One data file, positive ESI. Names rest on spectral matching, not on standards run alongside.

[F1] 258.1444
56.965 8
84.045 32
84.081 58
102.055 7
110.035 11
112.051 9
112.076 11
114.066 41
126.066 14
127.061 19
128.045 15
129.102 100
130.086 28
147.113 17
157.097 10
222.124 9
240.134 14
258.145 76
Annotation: Ion formula C11H20N3O4+; adduct and structure open. Estimated probability 1.00. RT = 22 s.
Peak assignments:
- 84.045 = C4H6NO+
- 84.081 = C5H10N+
- 102.055 = C4H8NO2+
- 110.035 = C4H4N3O+
- 112.051 = C4H6N3O+
- 112.076 = C6H10NO+
- 114.066 = C4H8N3O+
- 126.066 = C5H8N3O+
- 128.045 = C4H6N3O2+
- 129.102 = C6H13N2O+
- 130.086 = C6H12NO2+
- 147.113 = C6H15N2O2+
- 157.097 = C7H13N2O2+
- 222.124 = C11H16N3O2+ (2 H2O lost)
- 240.134 = C11H18N3O3+ (H2O lost)
- 258.145 = C11H20N3O4+ (precursor)

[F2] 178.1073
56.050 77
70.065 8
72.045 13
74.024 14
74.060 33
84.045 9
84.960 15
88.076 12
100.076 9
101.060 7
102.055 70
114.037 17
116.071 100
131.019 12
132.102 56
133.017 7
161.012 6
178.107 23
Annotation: Likely formula C7H15NO4 ([M+H]+, ion C7H16NO4+). Estimated probability 0.98. RT = 22 s.
Possible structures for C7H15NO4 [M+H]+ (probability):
- CC(CO)NC(C(=O)O)C(C)O (0.23)
- 2-amino-4-(2-hydroxypropoxy)butanoic acid, CC(O)COCCC(N)C(=O)O (0.04)
- other (0.73)
Peak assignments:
- 56.050 = C3H6N+
- 70.065 = C4H8N+
- 72.045 = C3H6NO+
- 74.024 = C2H4NO2+
- 74.060 = C3H8NO+
- 84.045 = C4H6NO+ (C3H10O3 lost)
- 88.076 = C4H10NO+ (C3H6O3 lost)
- 100.076 = C5H10NO+ (C2H6O3 lost)
- 101.060 = C5H9O2+ (C2H7NO2 lost)
- 102.055 = C4H8NO2+ (C3H8O2 lost)
- 116.071 = C5H10NO2+ (C2H6O2 lost)
- 132.102 = C6H14NO2+ (CH2O2 lost)
- 178.107 = C7H16NO4+ (precursor)

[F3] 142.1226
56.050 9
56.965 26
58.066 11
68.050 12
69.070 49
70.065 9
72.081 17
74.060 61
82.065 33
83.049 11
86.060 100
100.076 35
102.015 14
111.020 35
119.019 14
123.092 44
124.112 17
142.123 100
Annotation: Ion formula C8H16NO+; adduct and structure open. May be an in-source fragment. Estimated probability 0.99. RT = 23 s.
Peak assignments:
- 56.050 = C3H6N+ (C5H10O lost)
- 58.066 = C3H8N+ (C5H8O lost)
- 68.050 = C4H6N+ (C4H10O lost)
- 69.070 = C5H9+ (C3H7NO lost)
- 70.065 = C4H8N+ (C4H8O lost)
- 72.081 = C4H10N+ (C4H6O lost)
- 74.060 = C3H8NO+ (C5H8 lost)
- 82.065 = C5H8N+ (C3H8O lost)
- 83.049 = C5H7O+ (C3H9N lost)
- 86.060 = C4H8NO+ (C4H8 lost)
- 100.076 = C5H10NO+ (C3H6 lost)
- 124.112 = C8H14N+ (H2O lost)
- 142.123 = C8H16NO+ (precursor)

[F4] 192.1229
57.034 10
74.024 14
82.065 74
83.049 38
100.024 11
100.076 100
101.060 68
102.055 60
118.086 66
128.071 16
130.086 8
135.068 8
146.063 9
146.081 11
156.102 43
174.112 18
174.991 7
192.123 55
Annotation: Ion formula C8H18NO4+; adduct and structure open. Likely class: Carboxylic acids and derivatives. Estimated probability 1.00. RT = 24 s.
Peak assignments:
- 57.034 = C3H5O+
- 74.024 = C2H4NO2+
- 82.065 = C5H8N+
- 83.049 = C5H7O+
- 100.076 = C5H10NO+ (C3H8O3 lost)
- 101.060 = C5H9O2+ (C3H9NO2 lost)
- 102.055 = C4H8NO2+ (C4H10O2 lost)
- 118.086 = C5H12NO2+ (C3H6O2 lost)
- 128.071 = C6H10NO2+ (C2H8O2 lost)
- 130.086 = C6H12NO2+ (C2H6O2 lost)
- 146.081 = C6H12NO3+ (C2H6O lost)
- 156.102 = C8H14NO2+ (2 H2O lost)
- 174.112 = C8H16NO3+ (H2O lost)
- 192.123 = C8H18NO4+ (precursor)

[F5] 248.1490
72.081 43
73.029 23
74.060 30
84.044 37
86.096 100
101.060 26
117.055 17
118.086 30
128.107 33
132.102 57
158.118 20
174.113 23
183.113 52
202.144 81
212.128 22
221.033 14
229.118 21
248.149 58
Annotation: Likely formula C11H21NO5 ([M+H]+, ion C11H22NO5+). Estimated probability 0.96. RT = 24 s.
Peak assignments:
- 72.081 = C4H10N+
- 73.029 = C3H5O2+
- 74.060 = C3H8NO+
- 84.044 = C4H6NO+
- 86.096 = C5H12N+
- 101.060 = C5H9O2+
- 117.055 = C5H9O3+
- 118.086 = C5H12NO2+
- 128.107 = C7H14NO+
- 132.102 = C6H14NO2+
- 158.118 = C8H16NO2+ (C3H6O3 lost)
- 174.113 = C8H16NO3+ (C3H6O2 lost)
- 202.144 = C10H20NO3+ (CH2O2 lost)
- 212.128 = C11H18NO3+ (2 H2O lost)
- 248.149 = C11H22NO5+ (precursor)

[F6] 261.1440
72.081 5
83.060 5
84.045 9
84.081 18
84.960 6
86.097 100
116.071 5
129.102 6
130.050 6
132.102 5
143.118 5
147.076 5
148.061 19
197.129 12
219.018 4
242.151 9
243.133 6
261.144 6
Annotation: Level 3: C11H20N2O5 | [M+H]+ | Leu-Glu or isomer | C(CC(NC(=O)C(N)CC(C)C)C(=O)O)C(=O)O. RT = 25 s.
Peak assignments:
- 72.081 = C4H10N+
- 84.045 = C4H6NO+
- 84.081 = C5H10N+
- 86.097 = C5H12N+
- 116.071 = C5H10NO2+
- 129.102 = C6H13N2O+
- 130.050 = C5H8NO3+
- 143.118 = C7H15N2O+
- 147.076 = C5H11N2O3+
- 148.061 = C5H10NO4+
- 243.133 = C11H19N2O4+ (H2O lost)
- 261.144 = C11H21N2O5+ (precursor)

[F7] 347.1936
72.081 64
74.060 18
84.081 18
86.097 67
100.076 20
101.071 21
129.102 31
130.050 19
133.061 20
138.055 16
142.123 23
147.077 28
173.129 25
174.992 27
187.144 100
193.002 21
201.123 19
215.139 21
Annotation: Likely formula C14H26N4O6 ([M+H]+, ion C14H27N4O6+). Estimated probability 0.95. RT = 26 s.
Peak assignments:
- 72.081 = C4H10N+
- 74.060 = C3H8NO+
- 84.081 = C5H10N+
- 86.097 = C5H12N+
- 100.076 = C5H10NO+
- 101.071 = C4H9N2O+
- 129.102 = C6H13N2O+
- 130.050 = C5H8NO3+
- 133.061 = C4H9N2O3+
- 138.055 = C7H8NO2+
- 142.123 = C8H16NO+
- 147.077 = C5H11N2O3+
- 173.129 = C8H17N2O2+
- 187.144 = C9H19N2O2+
- 201.123 = C9H17N2O3+
- 215.139 = C10H19N2O3+

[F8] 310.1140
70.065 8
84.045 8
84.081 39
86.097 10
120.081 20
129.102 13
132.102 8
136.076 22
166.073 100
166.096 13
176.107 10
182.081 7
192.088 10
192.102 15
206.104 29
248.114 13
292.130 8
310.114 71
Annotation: Likely formula C12H15N5O5 ([M+H]+, ion C12H16N5O5+). Estimated probability 0.73. RT = 26 s.
Peak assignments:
- 70.065 = C4H8N+
- 84.045 = C4H6NO+
- 84.081 = C5H10N+
- 86.097 = C5H12N+
- 120.081 = C8H10N+
- 129.102 = C6H13N2O+
- 136.076 = C8H10NO+
- 166.073 = C6H8N5O+
- 182.081 = C9H12NO3+
- 206.104 = C9H12N5O+
- 248.114 = C11H14N5O2+ (CH2O3 lost)
- 310.114 = C12H16N5O5+ (precursor)

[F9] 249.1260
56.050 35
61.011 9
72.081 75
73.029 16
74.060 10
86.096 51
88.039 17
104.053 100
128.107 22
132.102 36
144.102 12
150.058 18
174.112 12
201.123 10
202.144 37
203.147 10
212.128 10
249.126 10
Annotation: Likely formula C10H20N2O3S ([M+H]+, ion C10H21N2O3S+). Estimated probability 0.92. RT = 29 s.
Possible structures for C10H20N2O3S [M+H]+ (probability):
- met-val, CSCCC(N)C(=O)NC(C(=O)O)C(C)C (0.10)
- CSCCC(NC(=O)C(N)C(C)C)C(=O)O (0.05)
- other (0.85)
Peak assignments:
- 56.050 = C3H6N+
- 61.011 = C2H5S+
- 72.081 = C4H10N+
- 73.029 = C3H5O2+
- 74.060 = C3H8NO+
- 86.096 = C5H12N+
- 88.039 = C3H6NO2+
- 104.053 = C4H10NS+
- 128.107 = C7H14NO+
- 132.102 = C6H14NO2+
- 144.102 = C7H14NO2+
- 150.058 = C5H12NO2S+ (C5H9NO lost)
- 174.112 = C8H16NO3+ (C2H5NS lost)
- 201.123 = C9H17N2O3+ (CH4S lost)
- 202.144 = C10H20NO3+ (HNS lost)
- 249.126 = C10H21N2O3S+ (precursor)

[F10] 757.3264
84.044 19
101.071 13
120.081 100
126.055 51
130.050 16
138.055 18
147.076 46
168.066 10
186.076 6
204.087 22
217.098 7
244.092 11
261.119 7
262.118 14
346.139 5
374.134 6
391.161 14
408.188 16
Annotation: Likely formula C32H48N6O15 ([M+H]+, ion C32H49N6O15+). Likely class: Polypeptides. Estimated probability 0.99. RT = 31 s.
Peak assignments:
- 84.044 = C4H6NO+
- 101.071 = C4H9N2O+
- 120.081 = C8H10N+
- 126.055 = C6H8NO2+
- 130.050 = C5H8NO3+
- 138.055 = C7H8NO2+
- 147.076 = C5H11N2O3+
- 168.066 = C8H10NO3+
- 186.076 = C8H12NO4+
- 204.087 = C8H14NO5+
- 217.098 = C12H13N2O2+
- 244.092 = C9H14N3O5+
- 261.119 = C9H17N4O5+
- 262.118 = C13H16N3O3+
- 346.139 = C17H20N3O5+
- 374.134 = C18H20N3O6+

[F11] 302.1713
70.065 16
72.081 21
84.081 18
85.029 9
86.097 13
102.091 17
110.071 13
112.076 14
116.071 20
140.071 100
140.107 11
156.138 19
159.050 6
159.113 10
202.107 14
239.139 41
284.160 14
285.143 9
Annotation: Ion formula C13H24N3O5+; adduct and structure open. Estimated probability 1.00. RT = 32 s.
Peak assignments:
- 70.065 = C4H8N+
- 72.081 = C4H10N+
- 84.081 = C5H10N+
- 85.029 = C4H5O2+
- 86.097 = C5H12N+
- 102.091 = C5H12NO+
- 110.071 = C5H8N3+
- 112.076 = C6H10NO+
- 116.071 = C5H10NO2+
- 140.071 = C7H10NO2+
- 140.107 = C8H14NO+
- 156.138 = C9H18NO+
- 159.113 = C7H15N2O2+
- 202.107 = C9H16NO4+
- 239.139 = C12H19N2O3+ (CH5NO2 lost)
- 284.160 = C13H22N3O4+ (H2O lost)
- 285.143 = C13H21N2O5+ (NH3 lost)

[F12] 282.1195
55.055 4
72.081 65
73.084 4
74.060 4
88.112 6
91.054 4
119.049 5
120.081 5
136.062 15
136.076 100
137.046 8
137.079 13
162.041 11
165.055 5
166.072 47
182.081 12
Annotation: Likely formula C11H15N5O4 ([M+H]+, ion C11H16N5O4+). Estimated probability 0.79. RT = 32 s.
Peak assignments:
- 55.055 = C4H7+
- 72.081 = C4H10N+
- 119.049 = C8H7O+
- 120.081 = C8H10N+
- 136.062 = C5H6N5+
- 136.076 = C8H10NO+
- 137.046 = C5H5N4O+
- 162.041 = C6H4N5O+
- 166.072 = C6H8N5O+
- 182.081 = C9H12NO3+

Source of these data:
Organism or sample type: Homo sapiens
Acquired on: Q Exactive
Study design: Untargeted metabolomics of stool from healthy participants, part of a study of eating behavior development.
Clinical group: healthy
Method: C18 RP-UHPLC, Q Exactive, positive mode
Extract: ethanol-water (9:1)
Material: stool
Dataset: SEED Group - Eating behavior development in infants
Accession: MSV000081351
